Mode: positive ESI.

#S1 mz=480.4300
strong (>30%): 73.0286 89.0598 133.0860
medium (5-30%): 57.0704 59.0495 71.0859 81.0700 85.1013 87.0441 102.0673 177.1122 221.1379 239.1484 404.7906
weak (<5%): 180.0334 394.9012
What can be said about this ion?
Likely formula C26H54O6 ([M+NH4]+, ion C26H58NO6+). Likely class: Organooxygen compounds. Observed at 5.9 min.
Possible structures for C26H54O6 [M+NH4]+ (probability): 0.48 2-[2-[2-[2-(2-hexadecoxyethoxy)ethoxy]ethoxy]ethoxy]ethanol, CCCCCCCCCCCCCCCCOCCOCCOCCOCCOCCO; 0.52 not listed
Annotated peaks: 239.1484 = C10H23O6+; 87.0441 = C4H7O2+; 85.1013 = C6H13+; 81.0700 = C6H9+; 73.0286 = C3H5O2+; 71.0859 = C5H11+; 59.0495 = C3H7O+; 57.0704 = C4H9+

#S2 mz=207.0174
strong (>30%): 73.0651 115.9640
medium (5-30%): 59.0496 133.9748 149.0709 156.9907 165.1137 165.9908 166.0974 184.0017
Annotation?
Not annotated. Observed at 6.5 min.

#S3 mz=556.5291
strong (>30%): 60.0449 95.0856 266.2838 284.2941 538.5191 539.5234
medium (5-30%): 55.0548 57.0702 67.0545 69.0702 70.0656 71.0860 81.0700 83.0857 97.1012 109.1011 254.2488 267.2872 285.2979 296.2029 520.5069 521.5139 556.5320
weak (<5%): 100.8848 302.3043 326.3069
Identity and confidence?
Likely formula C34H69NO4 ([M+H]+, ion C34H70NO4+). Observed at 6.9 min.
Annotated peaks: 556.5320 = precursor; 538.5191 = C34H68NO3+ loss of H2O; 520.5069 = C34H66NO2+ loss of 2 H2O; 326.3069 = C20H40NO2+; 302.3043 = C18H40NO2+; 284.2941 = C18H38NO+; 266.2838 = C18H36N+; 254.2488 = C16H32NO+; 109.1011 = C8H13+; 97.1012 = C7H13+; 95.0856 = C7H11+; 83.0857 = C6H11+; 81.0700 = C6H9+; 71.0860 = C5H11+; 70.0656 = C4H8N+; 69.0702 = C5H9+; 67.0545 = C5H7+; 60.0449 = C2H6NO+; 57.0702 = C4H9+; 55.0548 = C4H7+

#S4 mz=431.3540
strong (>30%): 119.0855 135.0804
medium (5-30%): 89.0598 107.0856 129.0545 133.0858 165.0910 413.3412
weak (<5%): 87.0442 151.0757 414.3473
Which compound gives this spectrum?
Level 3: related to the [M+H-2H2O]+ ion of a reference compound, CCC1C(O)C2C(CC(O)C3(C)C(C(C)CC(C)C(=O)O)CCC23)C2(C)CCC(O)CC12, with +CH4 (+16.0313 Da). Ion formula C28H47O3+. The formula is firmer than the structure. Observed at 6.0 min.
Annotated peaks: 413.3412 = C28H45O2+ loss of H2O; 135.0804 = C9H11O+; 129.0545 = C6H9O3+; 119.0855 = C9H11+; 107.0856 = C8H11+

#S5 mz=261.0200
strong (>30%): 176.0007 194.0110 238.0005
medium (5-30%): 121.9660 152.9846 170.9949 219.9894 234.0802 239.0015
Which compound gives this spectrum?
Unassigned. Observed at 6.6 min.

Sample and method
Source: Rattus norvegicus
Mass spectrometer: Q Exactive
Study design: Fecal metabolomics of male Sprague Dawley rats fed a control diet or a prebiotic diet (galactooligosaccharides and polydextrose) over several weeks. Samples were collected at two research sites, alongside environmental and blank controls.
This injection: material: feces
Dataset: ONR RatStudy
Repository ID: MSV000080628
